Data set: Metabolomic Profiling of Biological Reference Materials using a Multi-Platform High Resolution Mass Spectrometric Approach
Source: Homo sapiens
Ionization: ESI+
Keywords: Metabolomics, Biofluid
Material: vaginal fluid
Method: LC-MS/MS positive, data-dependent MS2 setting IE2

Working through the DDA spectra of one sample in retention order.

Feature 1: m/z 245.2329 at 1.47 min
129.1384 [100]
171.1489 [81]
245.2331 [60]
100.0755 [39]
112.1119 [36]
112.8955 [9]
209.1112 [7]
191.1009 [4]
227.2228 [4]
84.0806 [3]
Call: Putatively N1-acetylspermine (C12H28N4O, [M+H]+): CC(O)=NCCCNCCCCNCCCN.
Peak assignments: 245.2331 precursor; 227.2228 C12H27N4+; 171.1489 C9H19N2O+; 129.1384 C7H17N2+; 112.1119 C7H14N+; 100.0755 C5H10NO+; 84.0806 C5H10N+

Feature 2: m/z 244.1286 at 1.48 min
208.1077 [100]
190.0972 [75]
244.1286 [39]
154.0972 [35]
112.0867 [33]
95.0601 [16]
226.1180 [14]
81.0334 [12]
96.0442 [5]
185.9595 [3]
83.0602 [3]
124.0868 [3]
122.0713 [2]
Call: Likely formula C10H17N3O4 ([M+H]+, ion C10H18N3O4+).
Peak assignments: 244.1286 precursor; 226.1180 C10H16N3O3+; 208.1077 C10H14N3O2+; 190.0972 C10H12N3O+; 154.0972 C7H12N3O+; 112.0867 C5H10N3+; 96.0442 C5H6NO+; 95.0601 C5H7N2+; 81.0334 C5H5O+

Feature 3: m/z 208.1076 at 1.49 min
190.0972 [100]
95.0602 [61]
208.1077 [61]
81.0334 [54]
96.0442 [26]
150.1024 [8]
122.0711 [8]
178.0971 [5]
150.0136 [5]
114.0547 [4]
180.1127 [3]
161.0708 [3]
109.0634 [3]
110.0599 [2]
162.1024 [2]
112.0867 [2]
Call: Ion formula C10H14N3O2+; adduct and structure open.
Peak assignments: 208.1077 precursor; 190.0972 C10H12N3O+; 178.0971 C9H12N3O+; 150.1024 C8H12N3+; 122.0711 C6H8N3+; 114.0547 C5H8NO2+; 96.0442 C5H6NO+; 95.0602 C5H7N2+; 81.0334 C5H5O+

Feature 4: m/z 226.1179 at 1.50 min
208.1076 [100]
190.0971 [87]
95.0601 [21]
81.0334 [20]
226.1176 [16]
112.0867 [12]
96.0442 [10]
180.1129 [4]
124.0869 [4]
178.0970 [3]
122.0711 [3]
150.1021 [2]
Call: Likely formula C10H15N3O3 ([M+H]+, ion C10H16N3O3+).
Peak assignments: 226.1176 precursor; 208.1076 C10H14N3O2+; 190.0971 C10H12N3O+; 112.0867 C5H10N3+; 96.0442 C5H6NO+; 95.0601 C5H7N2+; 81.0334 C5H5O+

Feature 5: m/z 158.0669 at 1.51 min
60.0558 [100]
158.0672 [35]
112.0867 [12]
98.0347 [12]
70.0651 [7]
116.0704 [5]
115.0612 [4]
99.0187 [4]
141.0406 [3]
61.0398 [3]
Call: Likely formula C4H7N5O2 ([M+H]+, ion C4H8N5O2+).
Peak assignments: 158.0672 precursor; 98.0347 C3H4N3O+
Possible structures for C4H7N5O2 [M+H]+ (probability): 5-guanidinohydantoin, N=C(N)NC1NC(=O)NC1=O 24%; (2-amino-5-oxo-1,4-dihydroimidazol-4-yl)urea, NC(=O)NC1N=C(N)NC1=O 5%; other 71%

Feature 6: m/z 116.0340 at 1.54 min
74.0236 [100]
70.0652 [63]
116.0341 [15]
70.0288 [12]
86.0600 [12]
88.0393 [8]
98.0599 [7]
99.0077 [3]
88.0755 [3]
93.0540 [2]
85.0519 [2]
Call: Ion formula C4H6NO3+; adduct and structure open.
Peak assignments: 116.0341 precursor; 88.0393 C3H6NO2+; 74.0236 C2H4NO2+; 70.0288 C3H4NO+
Possible structures for C4H5NO3 [M+H]+ (probability): 3-aminooxolane-2,5-dione, NC1CC(=O)OC1=O 22%; 4-oxoazetidine-2-carboxylic acid, O=C1CC(C(=O)O)N1 5%; other 73%

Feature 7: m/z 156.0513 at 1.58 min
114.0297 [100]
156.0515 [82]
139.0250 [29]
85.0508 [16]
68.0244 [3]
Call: Likely formula C4H5N5O2 ([M+H]+, ion C4H6N5O2+).
Peak assignments: 156.0515 precursor; 139.0250 C4H3N4O2+; 114.0297 C3H4N3O2+
Possible structures for C4H5N5O2 [M+H]+ (probability): 2-(4,5-dioxo-1H-imidazol-2-yl)guanidine, NC(N)=NC1=NC(=O)C(=O)N1 35%; 1-(2,5-dioxoimidazolidin-4-ylidene)guanidine, N=C(N)N=C1NC(=O)NC1=O 12%; 2,4-diamino-5-nitroso-1H-pyrimidin-6-one, Nc1nc(N)c(N=O)c(=O)[nH]1 6%; other 47%

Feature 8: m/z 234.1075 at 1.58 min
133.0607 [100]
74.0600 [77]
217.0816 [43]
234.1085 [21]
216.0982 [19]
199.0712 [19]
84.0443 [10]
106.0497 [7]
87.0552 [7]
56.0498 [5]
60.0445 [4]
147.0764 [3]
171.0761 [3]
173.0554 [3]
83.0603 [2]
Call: Likely formula C8H15N3O5 ([M+H]+, ion C8H16N3O5+). Class: Carboxylic acids and derivatives.
Peak assignments: 234.1085 precursor; 217.0816 C8H13N2O5+; 216.0982 C8H14N3O4+; 199.0712 C8H11N2O4+; 133.0607 C4H9N2O3+; 106.0497 C3H8NO3+; 87.0552 C3H7N2O+; 84.0443 C4H6NO+; 74.0600 C3H8NO+; 60.0445 C2H6NO+; 56.0498 C3H6N+
Possible structures for C8H15N3O5 [M+H]+ (probability): Thr-Asn, CC(O)C(N)C(=O)NC(CC(N)=O)C(=O)O 49%; other 51%

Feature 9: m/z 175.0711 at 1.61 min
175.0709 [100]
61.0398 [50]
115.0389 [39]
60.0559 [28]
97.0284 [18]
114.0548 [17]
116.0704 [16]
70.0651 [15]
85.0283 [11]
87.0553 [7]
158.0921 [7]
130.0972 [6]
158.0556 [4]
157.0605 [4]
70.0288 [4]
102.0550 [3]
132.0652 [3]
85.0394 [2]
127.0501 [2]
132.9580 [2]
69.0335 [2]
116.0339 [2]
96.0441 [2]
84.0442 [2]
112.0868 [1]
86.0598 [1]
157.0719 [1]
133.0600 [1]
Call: Ion formula C6H11N2O4+; adduct and structure open.
Peak assignments: 175.0709 precursor; 157.0605 C6H9N2O3+; 132.0652 C5H10NO3+; 127.0501 C5H7N2O2+; 116.0704 C5H10NO2+; 115.0389 C5H7O3+; 114.0548 C5H8NO2+; 102.0550 C4H8NO2+; 97.0284 C5H5O2+; 87.0553 C3H7N2O+; 85.0394 C3H5N2O+; 85.0283 C4H5O2+; 70.0651 C4H8N+; 70.0288 C3H4NO+
Possible structures (probability): [(3R,4S,5R)-3,4-dihydroxy-5-(hydroxymethyl)oxolan-2-yl]urea, NC(=O)NC1OC(CO)C(O)C1O as [M+H-H2O]+ 18%; NC1=NC2OC(CO)C(O)C2O1 as [M+H]+ 16%; NC1=NC2OCC(O)(CO)C2O1 as [M+H]+ 8%; NC1=NC2OCC(O)C(O)C2O1 as [M+H]+ 5%; other 53%

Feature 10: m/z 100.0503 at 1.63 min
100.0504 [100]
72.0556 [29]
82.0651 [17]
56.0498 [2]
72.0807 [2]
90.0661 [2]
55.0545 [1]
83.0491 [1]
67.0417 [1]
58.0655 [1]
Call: Ion formula C3H6N3O+; adduct and structure open. Another ion of the same compound would help confirm this.

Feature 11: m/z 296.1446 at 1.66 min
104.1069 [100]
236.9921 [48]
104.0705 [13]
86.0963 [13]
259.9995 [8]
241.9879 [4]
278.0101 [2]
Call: Ion formula C10H22N3O7+; adduct and structure open. Another ion of the same compound would help confirm this.
Peak assignments: 104.1069 C5H14NO+; 104.0705 C4H10NO2+; 86.0963 C5H12N+

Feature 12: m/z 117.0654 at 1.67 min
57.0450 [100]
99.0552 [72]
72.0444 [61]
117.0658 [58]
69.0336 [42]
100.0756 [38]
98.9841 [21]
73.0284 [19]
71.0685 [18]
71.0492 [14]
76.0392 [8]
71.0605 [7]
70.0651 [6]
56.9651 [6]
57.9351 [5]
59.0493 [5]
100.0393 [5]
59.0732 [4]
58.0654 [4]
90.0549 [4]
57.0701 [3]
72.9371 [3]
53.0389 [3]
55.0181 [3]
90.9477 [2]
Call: Likely formula C4H8N2O2 ([M+H]+, ion C4H9N2O2+).
Peak assignments: 117.0658 precursor; 100.0393 C4H6NO2+; 99.0552 C4H7N2O+; 76.0392 C2H6NO2+; 73.0284 C3H5O2+; 72.0444 C3H6NO+; 71.0605 C3H7N2+; 59.0493 C3H7O+; 57.0450 C2H5N2+
Possible structures for C4H8N2O2 [M+H]+ (probability): 3-(aminomethylideneamino)propanoic acid, NC=NCCC(=O)O 52%; other 48%

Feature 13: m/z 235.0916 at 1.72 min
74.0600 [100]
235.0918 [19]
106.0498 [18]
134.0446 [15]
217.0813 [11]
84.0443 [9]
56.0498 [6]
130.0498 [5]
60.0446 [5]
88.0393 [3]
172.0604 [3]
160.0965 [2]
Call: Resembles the [M+H]+ spectrum of gamma-Glu-Thr-Gly (CC(O)C(NC(=O)CCC(N)C(=O)O)C(=O)NCC(=O)O, m/z 306.1296); the precursor differs by -C3H5NO. So [M+H]+ of C8H14N2O6. The link is tentative.
Peak assignments: 235.0918 precursor; 217.0813 C8H13N2O5+; 172.0604 C7H10NO4+; 130.0498 C5H8NO3+; 106.0498 C3H8NO3+; 88.0393 C3H6NO2+; 84.0443 C4H6NO+; 74.0600 C3H8NO+; 56.0498 C3H6N+

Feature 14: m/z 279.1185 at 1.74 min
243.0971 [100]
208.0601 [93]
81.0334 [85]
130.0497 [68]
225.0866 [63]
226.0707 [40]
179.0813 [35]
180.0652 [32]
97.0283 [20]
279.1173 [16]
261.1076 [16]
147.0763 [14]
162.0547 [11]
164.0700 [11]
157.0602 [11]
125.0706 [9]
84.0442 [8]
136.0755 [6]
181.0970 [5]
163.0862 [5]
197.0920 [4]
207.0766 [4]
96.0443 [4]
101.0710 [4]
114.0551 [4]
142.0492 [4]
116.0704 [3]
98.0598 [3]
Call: Likely formula C10H18N2O7 ([M+H]+, ion C10H19N2O7+). Class: Carboxylic acids and derivatives.
Peak assignments: 279.1173 precursor; 261.1076 C10H17N2O6+; 243.0971 C10H15N2O5+; 226.0707 C10H12NO5+; 225.0866 C10H13N2O4+; 208.0601 C10H10NO4+; 197.0920 C9H13N2O3+; 181.0970 C9H13N2O2+; 180.0652 C9H10NO3+; 179.0813 C9H11N2O2+; 164.0700 C9H10NO2+; 163.0862 C9H11N2O+; 162.0547 C9H8NO2+; 157.0602 C6H9N2O3+; 147.0763 C5H11N2O3+; 136.0755 C8H10NO+; 130.0497 C5H8NO3+; 125.0706 C6H9N2O+; 97.0283 C5H5O2+; 84.0442 C4H6NO+; 81.0334 C5H5O+

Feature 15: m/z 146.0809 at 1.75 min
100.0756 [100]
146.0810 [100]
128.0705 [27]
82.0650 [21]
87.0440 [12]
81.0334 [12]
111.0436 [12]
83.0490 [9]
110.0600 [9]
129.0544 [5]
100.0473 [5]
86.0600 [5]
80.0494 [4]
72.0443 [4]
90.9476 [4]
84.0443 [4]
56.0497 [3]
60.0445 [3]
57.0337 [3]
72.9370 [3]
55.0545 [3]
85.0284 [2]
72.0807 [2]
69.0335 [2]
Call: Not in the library, but it fragments like 2-Amino-4-ethoxy-3-hydroxybutanoic acid (CCOCC(O)C(N)C(=O)O) offset by -18.0106 = -H2O. That gives C6H12NO3+. Treat the relationship as a lead only.
Peak assignments: 146.0810 precursor; 129.0544 C6H9O3+; 128.0705 C6H10NO2+; 111.0436 C6H7O2+; 110.0600 C6H8NO+; 100.0756 C5H10NO+; 84.0443 C4H6NO+; 83.0490 C5H7O+; 82.0650 C5H8N+; 81.0334 C5H5O+; 80.0494 C5H6N+; 72.0443 C3H6NO+; 60.0445 C2H6NO+; 56.0497 C3H6N+

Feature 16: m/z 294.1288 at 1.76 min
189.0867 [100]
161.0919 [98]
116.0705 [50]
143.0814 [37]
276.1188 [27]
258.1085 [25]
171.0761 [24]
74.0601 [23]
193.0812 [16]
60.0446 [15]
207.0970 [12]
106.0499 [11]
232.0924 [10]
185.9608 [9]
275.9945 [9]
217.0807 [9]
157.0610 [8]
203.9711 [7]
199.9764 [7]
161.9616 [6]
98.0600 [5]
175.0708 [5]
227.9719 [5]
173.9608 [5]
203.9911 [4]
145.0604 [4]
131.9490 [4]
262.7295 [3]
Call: Likely formula C10H19N3O7 ([M+H]+, ion C10H20N3O7+).
Peak assignments: 276.1188 C10H18N3O6+; 258.1085 C10H16N3O5+; 232.0924 C8H14N3O5+; 217.0807 C8H13N2O5+; 207.0970 C7H15N2O5+; 193.0812 C6H13N2O5+; 189.0867 C7H13N2O4+; 175.0708 C6H11N2O4+; 171.0761 C7H11N2O3+; 161.0919 C6H13N2O3+; 157.0610 C6H9N2O3+; 143.0814 C6H11N2O2+; 116.0705 C5H10NO2+; 106.0499 C3H8NO3+; 98.0600 C5H8NO+; 74.0601 C3H8NO+; 60.0446 C2H6NO+
Possible structures for C10H19N3O7 [M+H]+ (probability): Thr-Ser-Ser, CC(O)C(N)C(=O)NC(CO)C(=O)NC(CO)C(=O)O 44%; other 56%

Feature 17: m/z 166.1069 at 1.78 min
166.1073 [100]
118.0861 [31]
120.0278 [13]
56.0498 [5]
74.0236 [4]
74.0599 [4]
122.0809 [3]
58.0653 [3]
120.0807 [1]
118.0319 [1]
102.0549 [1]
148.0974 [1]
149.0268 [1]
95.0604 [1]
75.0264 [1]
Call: Ion formula C6H16NO4+; adduct and structure open.
Peak assignments: 166.1073 precursor; 122.0809 C4H12NO3+; 118.0861 C5H12NO2+; 74.0599 C3H8NO+; 74.0236 C2H4NO2+; 58.0653 C3H8N+; 56.0498 C3H6N+
Possible structures for C6H15NO4 [M+H]+ (probability): 2-hydroxy-N,N-bis(2-hydroxyethyl)ethanamine oxide, [O-][N+](CCO)(CCO)CCO 48%; other 52%

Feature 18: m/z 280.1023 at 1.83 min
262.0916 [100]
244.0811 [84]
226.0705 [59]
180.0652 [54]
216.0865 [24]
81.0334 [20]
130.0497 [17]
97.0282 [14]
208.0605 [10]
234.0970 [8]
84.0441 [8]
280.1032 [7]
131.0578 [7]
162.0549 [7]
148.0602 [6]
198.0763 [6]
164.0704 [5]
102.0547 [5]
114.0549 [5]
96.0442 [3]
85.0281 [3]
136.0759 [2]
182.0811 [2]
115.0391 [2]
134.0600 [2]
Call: Likely formula C10H17NO8 ([M+H]+, ion C10H18NO8+).
Peak assignments: 280.1032 precursor; 262.0916 C10H16NO7+; 244.0811 C10H14NO6+; 234.0970 C9H16NO6+; 226.0705 C10H12NO5+; 216.0865 C9H14NO5+; 208.0605 C10H10NO4+; 198.0763 C9H12NO4+; 180.0652 C9H10NO3+; 164.0704 C9H10NO2+; 162.0549 C9H8NO2+; 148.0602 C5H10NO4+; 130.0497 C5H8NO3+; 114.0549 C5H8NO2+; 102.0547 C4H8NO2+; 97.0282 C5H5O2+; 84.0441 C4H6NO+; 81.0334 C5H5O+
Possible structures for C10H17NO8 [M+H]+ (probability): O=C(O)CCC(NCC1(O)OCC(O)C1O)C(=O)O (in silico) 7%; O=C(O)CCC(NCC(=O)C(O)C(O)CO)C(=O)O (in silico) 4%; NC(CCC(=O)O)C(=O)OCC1OC(O)C(O)C1O 4%; other 85%

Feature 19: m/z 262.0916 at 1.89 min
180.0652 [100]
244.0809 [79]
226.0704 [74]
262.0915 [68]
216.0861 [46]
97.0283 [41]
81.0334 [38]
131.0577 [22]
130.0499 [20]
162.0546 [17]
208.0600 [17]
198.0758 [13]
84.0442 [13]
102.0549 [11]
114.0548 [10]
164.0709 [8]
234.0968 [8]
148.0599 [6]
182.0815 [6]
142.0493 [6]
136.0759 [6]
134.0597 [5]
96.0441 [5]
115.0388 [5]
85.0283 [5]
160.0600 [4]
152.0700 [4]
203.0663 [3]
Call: Ion formula C10H16NO7+; adduct and structure open.
Peak assignments: 262.0915 precursor; 244.0809 C10H14NO6+; 234.0968 C9H16NO6+; 226.0704 C10H12NO5+; 216.0861 C9H14NO5+; 208.0600 C10H10NO4+; 198.0758 C9H12NO4+; 182.0815 C9H12NO3+; 180.0652 C9H10NO3+; 164.0709 C9H10NO2+; 162.0546 C9H8NO2+; 148.0599 C5H10NO4+; 142.0493 C6H8NO3+; 136.0759 C8H10NO+; 134.0597 C8H8NO+; 130.0499 C5H8NO3+; 115.0388 C5H7O3+; 114.0548 C5H8NO2+; 102.0549 C4H8NO2+; 97.0283 C5H5O2+; 96.0441 C5H6NO+; 85.0283 C4H5O2+; 84.0442 C4H6NO+; 81.0334 C5H5O+

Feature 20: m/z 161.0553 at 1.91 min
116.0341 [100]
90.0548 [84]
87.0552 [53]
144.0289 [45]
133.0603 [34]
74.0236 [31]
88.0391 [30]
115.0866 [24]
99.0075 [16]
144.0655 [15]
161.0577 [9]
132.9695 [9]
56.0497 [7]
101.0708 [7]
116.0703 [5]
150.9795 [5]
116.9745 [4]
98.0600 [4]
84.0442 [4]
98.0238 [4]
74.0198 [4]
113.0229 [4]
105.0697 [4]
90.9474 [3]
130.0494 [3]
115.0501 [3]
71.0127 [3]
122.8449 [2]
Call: Likely formula C5H8N2O4 ([M+H]+, ion C5H9N2O4+). Class: Carboxylic acids and derivatives.
Peak assignments: 144.0289 C5H6NO4+; 133.0603 C4H9N2O3+; 116.0341 C4H6NO3+; 99.0075 C4H3O3+; 90.0548 C3H8NO2+; 88.0391 C3H6NO2+; 87.0552 C3H7N2O+; 84.0442 C4H6NO+; 74.0236 C2H4NO2+; 56.0497 C3H6N+
Possible structures for C5H8N2O4 [M+H]+ (probability): 4-amino-2-formamido-4-oxobutanoic acid, NC(=O)CC(NC=O)C(=O)O 44%; 2-amino-4-formamido-4-oxobutanoic acid, NC(CC(=O)NC=O)C(=O)O 4%; other 52%

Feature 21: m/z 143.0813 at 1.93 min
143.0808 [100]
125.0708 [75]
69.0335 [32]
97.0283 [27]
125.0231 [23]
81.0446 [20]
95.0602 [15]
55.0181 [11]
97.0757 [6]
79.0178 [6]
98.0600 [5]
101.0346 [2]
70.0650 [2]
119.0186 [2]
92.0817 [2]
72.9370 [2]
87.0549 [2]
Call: Likely formula C6H10N2O2 ([M+H]+, ion C6H11N2O2+).
Peak assignments: 143.0808 precursor; 125.0708 C6H9N2O+; 98.0600 C5H8NO+; 97.0757 C5H9N2+; 97.0283 C5H5O2+; 95.0602 C5H7N2+; 81.0446 C4H5N2+; 79.0178 C5H3O+; 69.0335 C4H5O+; 55.0181 C3H3O+

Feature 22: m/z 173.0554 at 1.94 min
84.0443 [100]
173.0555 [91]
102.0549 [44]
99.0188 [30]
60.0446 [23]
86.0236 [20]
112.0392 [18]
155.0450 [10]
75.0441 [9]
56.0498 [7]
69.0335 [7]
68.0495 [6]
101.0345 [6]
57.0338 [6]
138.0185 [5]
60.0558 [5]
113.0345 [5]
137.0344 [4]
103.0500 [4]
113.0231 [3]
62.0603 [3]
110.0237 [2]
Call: Ion formula C6H9N2O4+; adduct and structure open.
Peak assignments: 173.0555 precursor; 155.0450 C6H7N2O3+; 138.0185 C6H4NO3+; 113.0345 C4H5N2O2+; 112.0392 C5H6NO2+; 102.0549 C4H8NO2+; 101.0345 C3H5N2O2+; 99.0188 C3H3N2O2+; 86.0236 C3H4NO2+; 84.0443 C4H6NO+; 75.0441 C3H7O2+; 69.0335 C4H5O+; 68.0495 C4H6N+; 60.0446 C2H6NO+; 57.0338 C3H5O+; 56.0498 C3H6N+
